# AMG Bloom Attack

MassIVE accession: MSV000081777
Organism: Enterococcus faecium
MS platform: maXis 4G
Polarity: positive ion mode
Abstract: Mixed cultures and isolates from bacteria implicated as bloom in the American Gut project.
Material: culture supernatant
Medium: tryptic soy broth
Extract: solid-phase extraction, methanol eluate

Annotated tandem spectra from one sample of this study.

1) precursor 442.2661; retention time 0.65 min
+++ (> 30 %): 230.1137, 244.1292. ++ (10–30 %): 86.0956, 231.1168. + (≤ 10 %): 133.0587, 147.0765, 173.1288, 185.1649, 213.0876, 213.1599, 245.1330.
Ion C20H36N5O6+, likely [M+H]+ of C20H35N5O6; structure open. (p = 0.98).
Peaks: 86.0956 = C5H12N+; 185.1649 = C10H21N2O+; 213.1599 = C11H21N2O2+; 230.1137 = C9H16N3O4+; 244.1292 = C10H18N3O4+
Ranked candidates for C20H35N5O6 [M+H]+: CCC(C)C(N)C(=O)NC(C(=O)N1CCCC1C(=O)NC(CC(N)=O)C(=O)O)C(C)C (in silico) 8%; CC(C)CC(N)C(=O)NC(C(=O)N1CCCC1C(=O)NC(CC(N)=O)C(=O)O)C(C)C (in silico) 4%; none of these 88%

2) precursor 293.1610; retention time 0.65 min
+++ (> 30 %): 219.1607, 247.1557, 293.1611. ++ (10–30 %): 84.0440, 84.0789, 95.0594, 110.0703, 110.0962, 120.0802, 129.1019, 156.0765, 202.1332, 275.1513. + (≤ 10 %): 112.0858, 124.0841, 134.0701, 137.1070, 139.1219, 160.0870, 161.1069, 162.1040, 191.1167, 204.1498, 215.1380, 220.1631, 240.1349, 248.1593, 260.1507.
Ion formula probably C14H21N4O3+. Likely class: Carboxylic acids and derivatives. (p = 0.82).
Peaks: 84.0440 = C4H6NO+; 95.0594 = C5H7N2+; 110.0703 = C5H8N3+; 110.0962 = C7H12N+; 112.0858 = C5H10N3+; 120.0802 = C8H10N+; 129.1019 = C6H13N2O+; 134.0701 = C7H8N3+; 137.1070 = C8H13N2+; 139.1219 = C8H15N2+; 156.0765 = C6H10N3O2+; 160.0870 = C9H10N3+; 161.1069 = C10H13N2+; 162.1040 = C11H14O+•; 191.1167 = C11H15N2O+; 202.1332 = C12H16N3+ (C2H5NO3 lost); 204.1498 = C12H18N3+ (C2H3NO3 lost); 215.1380 = C10H19N2O3+ (C4H2N2 lost); 219.1607 = C12H19N4+ (C2H2O3 lost); 247.1557 = C13H19N4O+ (CH2O2 lost); 293.1611 = precursor

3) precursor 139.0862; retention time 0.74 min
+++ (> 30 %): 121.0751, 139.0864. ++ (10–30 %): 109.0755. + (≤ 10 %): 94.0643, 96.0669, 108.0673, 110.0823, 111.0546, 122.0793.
Ion C7H11N2O+, likely [M+H]+ of C7H10N2O; structure open. (p = 0.93).
Peaks: 109.0755 = C6H9N2+ (CH2O lost); 121.0751 = C7H9N2+ (H2O lost); 139.0864 = precursor
Ranked candidates for C7H10N2O [M+H]+: 2-(3-methylpyrazin-2-yl)ethanol, Cc1nccnc1CCO 24%; 2-(6-methylpyrazin-2-yl)ethanol, Cc1cncc(CCO)n1 21%; 2-(5-methylpyrazin-2-yl)ethanol, Cc1cnc(CCO)cn1 5%; 3-(2-methyl-1H-imidazol-5-yl)prop-2-en-1-ol, Cc1ncc(C=CCO)[nH]1 3%; none of these 47%

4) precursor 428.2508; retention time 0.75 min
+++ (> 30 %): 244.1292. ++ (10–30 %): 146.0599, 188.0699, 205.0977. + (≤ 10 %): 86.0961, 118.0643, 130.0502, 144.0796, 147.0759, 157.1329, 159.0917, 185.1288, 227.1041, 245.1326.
Ion C19H34N5O6+, likely [M+H]+ of C19H33N5O6; structure open. (p = 0.97).
Peaks: 118.0643 = C8H8N+; 130.0502 = C5H8NO3+; 146.0599 = C9H8NO+; 147.0759 = C5H11N2O3+; 157.1329 = C8H17N2O+; 188.0699 = C11H10NO2+; 244.1292 = C10H18N3O4+
Ranked candidates for C19H33N5O6 [M+H]+: CC(C)CC(NC(=O)C(C)N)C(=O)N1CCCC1C(=O)NC(CCC(N)=O)C(=O)O (in silico) 13%; CCC(C)C(NC(=O)C(C)N)C(=O)N1CCCC1C(=O)NC(CCC(N)=O)C(=O)O (in silico) 8%; none of these 79%

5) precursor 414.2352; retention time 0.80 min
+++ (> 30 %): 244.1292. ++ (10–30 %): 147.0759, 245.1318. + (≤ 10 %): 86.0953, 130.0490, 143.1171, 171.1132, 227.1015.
Ion C18H32N5O6+, likely [M+H]+ of C18H31N5O6; structure open. (p = 0.99).
Peaks: 86.0953 = C5H12N+; 130.0490 = C5H8NO3+; 143.1171 = C7H15N2O+; 147.0759 = C5H11N2O3+; 244.1292 = C10H18N3O4+
Ranked candidates for C18H31N5O6 [M+H]+: CCC(C)C(NC(=O)CN)C(=O)N1CCCC1C(=O)NC(CCC(N)=O)C(=O)O (in silico) 11%; CC(C)CC(NC(=O)CN)C(=O)N1CCCC1C(=O)NC(CCC(N)=O)C(=O)O (in silico) 5%; none of these 84%

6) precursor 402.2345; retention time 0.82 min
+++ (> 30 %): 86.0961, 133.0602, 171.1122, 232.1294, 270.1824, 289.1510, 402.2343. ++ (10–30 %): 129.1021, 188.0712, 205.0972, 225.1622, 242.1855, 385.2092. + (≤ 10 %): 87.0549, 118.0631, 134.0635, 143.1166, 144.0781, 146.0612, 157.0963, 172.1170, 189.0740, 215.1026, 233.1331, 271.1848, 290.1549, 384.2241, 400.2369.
Ion C17H32N5O6+, likely [M+H]+ of C17H31N5O6; structure open. Likely class: Polypeptides. (p = 0.99).
Peaks: 86.0961 = C5H12N+; 87.0549 = C3H7N2O+; 129.1021 = C6H13N2O+; 133.0602 = C4H9N2O3+; 143.1166 = C7H15N2O+; 157.0963 = C7H13N2O2+; 171.1122 = C8H15N2O2+; 205.0972 = C11H13N2O2+; 215.1026 = C9H15N2O4+; 232.1294 = C9H18N3O4+; 242.1855 = C12H24N3O2+; 384.2241 = C17H30N5O5+ (H2O lost); 402.2343 = precursor
Ranked candidates for C17H31N5O6 [M+H]+: CCC(C)C(N)C(=O)NCC(=O)NC(C(=O)NC(CC(N)=O)C(=O)O)C(C)C (in silico) 7%; CC(C)CC(N)C(=O)NCC(=O)NC(C(=O)NC(CC(N)=O)C(=O)O)C(C)C (in silico) 5%; none of these 88%

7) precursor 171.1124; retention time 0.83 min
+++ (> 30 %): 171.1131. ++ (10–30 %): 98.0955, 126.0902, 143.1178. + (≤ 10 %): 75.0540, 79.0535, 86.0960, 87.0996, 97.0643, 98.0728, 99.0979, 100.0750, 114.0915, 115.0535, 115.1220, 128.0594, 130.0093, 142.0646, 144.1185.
Composition C8H15N2O2+; not identified further. Likely class: Carboxylic acids and derivatives. May be an in-source fragment. (p = 1.00).
Peaks: 79.0535 = C6H7+ (C2H8N2O2 lost); 86.0960 = C5H12N+ (C3H3NO2 lost); 97.0643 = C6H9O+ (C2H6N2O lost); 98.0955 = C6H12N+ (C2H3NO2 lost); 100.0750 = C5H10NO+ (C3H5NO lost); 114.0915 = C6H12NO+ (C2H3NO lost); 115.1220 = C6H15N2+ (C2O2 lost); 126.0902 = C7H12NO+ (CH3NO lost); 143.1178 = C7H15N2O+ (CO lost); 171.1131 = precursor

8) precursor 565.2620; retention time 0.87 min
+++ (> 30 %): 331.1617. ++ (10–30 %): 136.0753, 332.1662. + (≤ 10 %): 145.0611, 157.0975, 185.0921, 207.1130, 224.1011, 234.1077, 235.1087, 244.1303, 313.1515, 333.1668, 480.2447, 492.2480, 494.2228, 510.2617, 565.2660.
Ion C25H37N6O9+, likely [M+H]+ of C25H36N6O9; structure open. Likely class: Polypeptides. (p = 0.98).
Peaks: 136.0753 = C8H10NO+; 157.0975 = C7H13N2O2+; 185.0921 = C8H13N2O3+; 207.1130 = C11H15N2O2+; 565.2660 = precursor
Ranked candidates for C25H36N6O9 [M+H]+: CC(N)C(=O)NC(Cc1ccc(O)cc1)C(=O)N1CCCC1C(=O)NC(CO)C(=O)NCC(=O)NC(C)C(=O)O (in silico) 10%; CC(NC(=O)CNC(=O)C(CO)NC(=O)C1CCCN1C(=O)C(C)NC(=O)C(N)Cc1ccc(O)cc1)C(=O)O (in silico) 3%; none of these 87%

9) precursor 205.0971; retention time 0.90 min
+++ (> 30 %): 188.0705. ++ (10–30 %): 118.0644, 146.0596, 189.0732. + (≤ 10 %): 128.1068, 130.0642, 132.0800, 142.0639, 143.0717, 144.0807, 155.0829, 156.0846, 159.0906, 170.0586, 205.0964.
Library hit: Tryptophan; C11H12N2O2; [M+H]+; NC(Cc1c[nH]c2ccccc12)C(=O)O. The spectrum does not separate it from O=C(O)CNCc1c[nH]c2ccccc12.
Peaks: 118.0644 = C8H8N+ (C3H5NO2 lost); 130.0642 = C9H8N+ (C2H5NO2 lost); 132.0800 = C9H10N+ (C2H3NO2 lost); 142.0639 = C10H8N+ (CH5NO2 lost); 144.0807 = C10H10N+ (CH3NO2 lost); 146.0596 = C9H8NO+ (C2H5NO lost); 159.0906 = C10H11N2+ (CH2O2 lost); 170.0586 = C11H8NO+ (H2O + NH3 lost); 188.0705 = C11H10NO2+ (NH3 lost); 205.0964 = precursor

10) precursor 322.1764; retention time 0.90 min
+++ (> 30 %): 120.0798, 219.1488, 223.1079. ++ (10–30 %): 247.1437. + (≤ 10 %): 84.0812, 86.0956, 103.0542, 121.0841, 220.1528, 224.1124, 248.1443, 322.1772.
Composition C16H24N3O4+; not identified further. May be an in-source fragment. (p = 1.00).
Peaks: 120.0798 = C8H10N+; 219.1488 = C13H19N2O+; 223.1079 = C11H15N2O3+ (C5H9NO lost); 247.1437 = C14H19N2O2+ (C2H5NO2 lost)

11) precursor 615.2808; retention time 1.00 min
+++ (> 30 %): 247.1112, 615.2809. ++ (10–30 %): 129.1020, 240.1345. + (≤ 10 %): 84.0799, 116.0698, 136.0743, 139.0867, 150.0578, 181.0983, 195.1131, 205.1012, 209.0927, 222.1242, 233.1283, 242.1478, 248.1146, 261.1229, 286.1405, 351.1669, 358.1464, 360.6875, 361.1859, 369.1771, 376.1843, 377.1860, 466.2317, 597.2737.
Ion C26H43N6O9S+, likely [M+H]+ of C26H42N6O9S; structure open. Likely class: Polypeptides. (p = 0.92).
Peaks: 84.0799 = C5H10N+; 116.0698 = C5H10NO2+; 129.1020 = C6H13N2O+; 139.0867 = C7H11N2O+; 150.0578 = C5H12NO2S+; 195.1131 = C10H15N2O2+; 205.1012 = C16H13+; 233.1283 = C13H17N2O2+; 240.1345 = C11H18N3O3+; 261.1229 = C14H17N2O3+; 358.1464 = C20H24NO3S+; 466.2317 = C18H36N5O7S+; 615.2809 = precursor
Ranked candidates for C26H42N6O9S [M+H]+: CSCCC(NC(=O)C1CCCN1C(=O)C(CCC(=O)O)NC(=O)C(CCCCN)NC(=O)C1CCC(=O)N1)C(=O)O (in silico) 23%; none of these 77%

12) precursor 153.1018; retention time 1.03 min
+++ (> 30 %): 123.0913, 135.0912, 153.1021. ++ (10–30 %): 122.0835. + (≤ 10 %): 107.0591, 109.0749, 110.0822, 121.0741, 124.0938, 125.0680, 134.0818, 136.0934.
Ion C8H13N2O+, likely [M+H]+ of C8H12N2O; structure open. (p = 0.97).
Peaks: 107.0591 = C6H7N2+ (C2H6O lost); 122.0835 = C7H10N2+•; 123.0913 = C7H11N2+ (CH2O lost); 135.0912 = C8H11N2+ (H2O lost); 153.1021 = precursor
Ranked candidates for C8H12N2O [M+H]+: 2-(3,6-dimethylpyrazin-2-yl)ethanol, Cc1cnc(C)c(CCO)n1 30%; 2-(5,6-dimethylpyrazin-2-yl)ethanol, Cc1ncc(CCO)nc1C 7%; Cc1cnc(CCO)c(C)n1 (in silico) 6%; none of these 57%

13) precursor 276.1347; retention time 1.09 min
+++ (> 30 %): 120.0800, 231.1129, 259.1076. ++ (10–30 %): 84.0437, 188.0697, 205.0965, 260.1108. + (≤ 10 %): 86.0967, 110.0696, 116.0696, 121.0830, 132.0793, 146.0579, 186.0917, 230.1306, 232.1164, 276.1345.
Composition C14H18N3O3+; not identified further. (p = 1.00).
Peaks: 84.0437 = C4H6NO+; 116.0696 = C5H10NO2+; 120.0800 = C8H10N+; 186.0917 = C12H12NO+ (C2H6N2O2 lost); 188.0697 = C11H10NO2+ (C3H8N2O lost); 205.0965 = C11H13N2O2+ (C3H5NO lost); 231.1129 = C13H15N2O2+ (CH3NO lost); 259.1076 = C14H15N2O3+ (NH3 lost); 276.1345 = precursor
Ranked candidates for C14H17N3O3 [M+H]+: Cyclo(S-Phe-S-Gln), NC(=O)CCC1NC(=O)C(Cc2ccccc2)NC1=O 30%; none of these 70%

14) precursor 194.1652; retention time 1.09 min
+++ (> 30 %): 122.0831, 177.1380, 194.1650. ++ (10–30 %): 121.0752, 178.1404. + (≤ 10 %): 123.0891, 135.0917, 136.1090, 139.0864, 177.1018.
Ion C11H20N3+, likely [M+H]+ of C11H19N3; structure open. (p = 0.88).
Peaks: 121.0752 = C7H9N2+ (C4H11N lost); 122.0831 = C7H10N2+•; 135.0917 = C8H11N2+ (C3H9N lost); 177.1380 = C11H17N2+ (NH3 lost); 194.1650 = precursor

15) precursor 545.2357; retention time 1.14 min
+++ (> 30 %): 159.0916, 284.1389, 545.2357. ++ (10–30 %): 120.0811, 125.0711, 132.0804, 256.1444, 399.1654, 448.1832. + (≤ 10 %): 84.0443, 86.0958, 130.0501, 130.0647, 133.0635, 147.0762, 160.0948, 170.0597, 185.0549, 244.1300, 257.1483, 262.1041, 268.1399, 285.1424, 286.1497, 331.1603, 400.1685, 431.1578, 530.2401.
Ion C25H33N6O8+, likely [M+H]+ of C25H32N6O8; structure open. (p = 0.97).
Peaks: 84.0443 = C4H6NO+; 86.0958 = C5H12N+; 120.0811 = C8H10N+; 125.0711 = C6H9N2O+; 130.0501 = C5H8NO3+; 130.0647 = C9H8N+; 132.0804 = C9H10N+; 133.0635 = C9H9O+; 147.0762 = C5H11N2O3+; 159.0916 = C10H11N2+; 170.0597 = C11H8NO+; 185.0549 = C7H9N2O4+; 256.1444 = C15H18N3O+; 268.1399 = C11H18N5O3+; 284.1389 = C16H18N3O2+; 331.1603 = C13H23N4O6+; 399.1654 = C20H23N4O5+; 545.2357 = precursor
Ranked candidates for C25H32N6O8 [M+H]+: NC(=O)CCC(NC(=O)C(CC(=O)O)NC(=O)C(Cc1c[nH]c2ccccc12)NC(=O)C1CCCN1)C(=O)O (in silico) 21%; none of these 79%

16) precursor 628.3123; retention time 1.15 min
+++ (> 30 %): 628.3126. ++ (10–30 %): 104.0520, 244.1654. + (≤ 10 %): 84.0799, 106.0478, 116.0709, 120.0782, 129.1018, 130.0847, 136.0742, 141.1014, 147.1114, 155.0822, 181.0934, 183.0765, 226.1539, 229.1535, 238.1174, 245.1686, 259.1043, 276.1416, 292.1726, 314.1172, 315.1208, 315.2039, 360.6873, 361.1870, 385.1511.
Ion C27H46N7O8S+, likely [M+H]+ of C27H45N7O8S; structure open. Likely class: Polypeptides. (p = 0.96).
Peaks: 84.0799 = C5H10N+; 104.0520 = C4H10NS+; 116.0709 = C5H10NO2+; 129.1018 = C6H13N2O+; 141.1014 = C7H13N2O+; 183.0765 = C8H11N2O3+; 226.1539 = C11H20N3O2+; 229.1535 = C11H21N2O3+; 238.1174 = C11H16N3O3+; 244.1654 = C11H22N3O3+; 628.3126 = precursor
Ranked candidates for C27H45N7O8S [M+H]+: CSCCC(NC(=O)C(C)NC(=O)C1CCC(=O)N1)C(=O)NC(C)C(=O)N1CCCC1C(=O)NC(CCCCN)C(=O)O (in silico) 20%; none of these 80%

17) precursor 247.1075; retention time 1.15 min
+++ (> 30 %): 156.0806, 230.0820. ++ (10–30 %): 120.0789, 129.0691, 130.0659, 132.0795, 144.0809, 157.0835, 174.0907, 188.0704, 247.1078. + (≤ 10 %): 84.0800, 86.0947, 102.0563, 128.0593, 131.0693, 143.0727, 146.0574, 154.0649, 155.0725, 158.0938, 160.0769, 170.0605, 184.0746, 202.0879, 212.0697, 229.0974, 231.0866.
Ion C13H15N2O3+, likely [M+H]+ of C13H14N2O3; structure open. (p = 0.93).
Peaks: 84.0800 = C5H10N+; 129.0691 = C10H9+; 132.0795 = C9H10N+; 144.0809 = C10H10N+; 156.0806 = C11H10N+ (C2H5NO3 lost); 170.0605 = C11H8NO+ (C2H7NO2 lost); 174.0907 = C11H12NO+ (C2H3NO2 lost); 184.0746 = C12H10NO+ (CH5NO2 lost); 188.0704 = C11H10NO2+ (C2H5NO lost); 212.0697 = C13H10NO2+ (H2O + NH3 lost); 229.0974 = C13H13N2O2+ (H2O lost); 247.1078 = precursor
Ranked candidates for C13H14N2O3 [M+H]+: O=C(O)C1Cc2c([nH]c3ccccc23)C(CO)N1 43%; 2-amino-5-(1H-indol-3-yl)-4-oxopentanoic acid, NC(CC(=O)Cc1c[nH]c2ccccc12)C(=O)O 4%; none of these 53%

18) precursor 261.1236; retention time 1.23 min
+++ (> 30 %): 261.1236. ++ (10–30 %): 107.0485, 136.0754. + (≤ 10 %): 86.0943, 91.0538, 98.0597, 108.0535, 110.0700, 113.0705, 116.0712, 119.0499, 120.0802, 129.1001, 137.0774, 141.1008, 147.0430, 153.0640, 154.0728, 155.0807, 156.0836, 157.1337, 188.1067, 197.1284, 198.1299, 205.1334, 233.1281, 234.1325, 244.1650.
[M+H]+ of C14H16N2O3. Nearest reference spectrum cyclo(tyrosyl-prolyl), O=C1C(Cc2ccc(O)cc2)N=C(O)C2CCCN12; the fit is partial, so an isomer is as likely.
Peaks: 91.0538 = C7H7+; 98.0597 = C5H8NO+; 107.0485 = C7H7O+; 113.0705 = C5H9N2O+; 136.0754 = C8H10NO+; 147.0430 = C9H7O2+; 154.0728 = C7H10N2O2+•; 155.0807 = C7H11N2O2+; 188.1067 = C12H14NO+ (C2H3NO2 lost); 233.1281 = C13H17N2O2+ (CO lost); 261.1236 = precursor

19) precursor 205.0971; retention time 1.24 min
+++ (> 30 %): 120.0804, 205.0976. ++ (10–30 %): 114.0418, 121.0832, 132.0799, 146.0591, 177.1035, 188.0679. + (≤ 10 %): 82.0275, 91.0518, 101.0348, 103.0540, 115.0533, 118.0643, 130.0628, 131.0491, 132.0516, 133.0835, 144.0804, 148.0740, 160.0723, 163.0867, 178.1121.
Composition C11H13N2O2+; not identified further. (p = 1.00).
Peaks: 103.0540 = C8H7+; 120.0804 = C8H10N+ (C3H3NO2 lost); 131.0491 = C9H7O+ (C2H6N2O lost); 132.0799 = C9H10N+ (C2H3NO2 lost); 146.0591 = C9H8NO+ (C2H5NO lost); 205.0976 = precursor
Ranked candidates for C11H12N2O2 [M+H]+: O=C1CNC(=O)C(Cc2ccccc2)N1 25%; none of these 75%

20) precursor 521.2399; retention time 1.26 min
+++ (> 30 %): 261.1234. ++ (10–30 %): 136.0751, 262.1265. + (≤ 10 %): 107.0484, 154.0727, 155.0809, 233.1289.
Composition C28H33N4O6+; not identified further. (p = 1.00).
Peaks: 136.0751 = C8H10NO+; 155.0809 = C7H11N2O2+; 261.1234 = C14H17N2O3+

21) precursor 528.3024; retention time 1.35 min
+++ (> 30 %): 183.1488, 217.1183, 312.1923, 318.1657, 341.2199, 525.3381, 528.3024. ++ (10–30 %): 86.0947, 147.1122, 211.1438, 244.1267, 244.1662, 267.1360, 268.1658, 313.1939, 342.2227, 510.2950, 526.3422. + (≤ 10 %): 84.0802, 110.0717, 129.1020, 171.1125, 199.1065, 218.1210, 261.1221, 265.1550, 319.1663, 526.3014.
Ion C24H42N5O8+, likely [M+H]+ of C24H41N5O8; structure open. (p = 0.98).
Peaks: 84.0802 = C5H10N+; 110.0717 = C5H8N3+; 129.1020 = C6H13N2O+; 147.1122 = C6H15N2O2+; 171.1125 = C8H15N2O2+; 183.1488 = C10H19N2O+; 199.1065 = C9H15N2O3+; 211.1438 = C11H19N2O2+; 217.1183 = C9H17N2O4+; 261.1221 = C14H17N2O3+; 265.1550 = C14H21N2O3+; 267.1360 = C16H17N3O+•; 268.1658 = C13H22N3O3+; 318.1657 = C13H24N3O6+; 341.2199 = C21H29N2O2+; 528.3024 = precursor

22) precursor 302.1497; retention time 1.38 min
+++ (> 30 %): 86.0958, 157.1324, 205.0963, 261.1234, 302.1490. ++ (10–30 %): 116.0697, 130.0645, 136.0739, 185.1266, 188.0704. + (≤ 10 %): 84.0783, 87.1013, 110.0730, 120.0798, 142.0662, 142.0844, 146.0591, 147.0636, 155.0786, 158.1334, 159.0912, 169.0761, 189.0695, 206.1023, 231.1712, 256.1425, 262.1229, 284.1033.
Composition C16H20N3O3+; not identified further. (p = 0.95).
Peaks: 86.0958 = C5H12N+; 116.0697 = C5H10NO2+; 120.0798 = C8H10N+; 130.0645 = C9H8N+; 146.0591 = C9H8NO+; 159.0912 = C10H11N2+; 169.0761 = C11H9N2+; 188.0704 = C11H10NO2+; 189.0695 = C15H9+; 205.0963 = C11H13N2O2+ (C5H7NO lost); 261.1234 = C14H17N2O3+ (C2H3N lost); 302.1490 = precursor
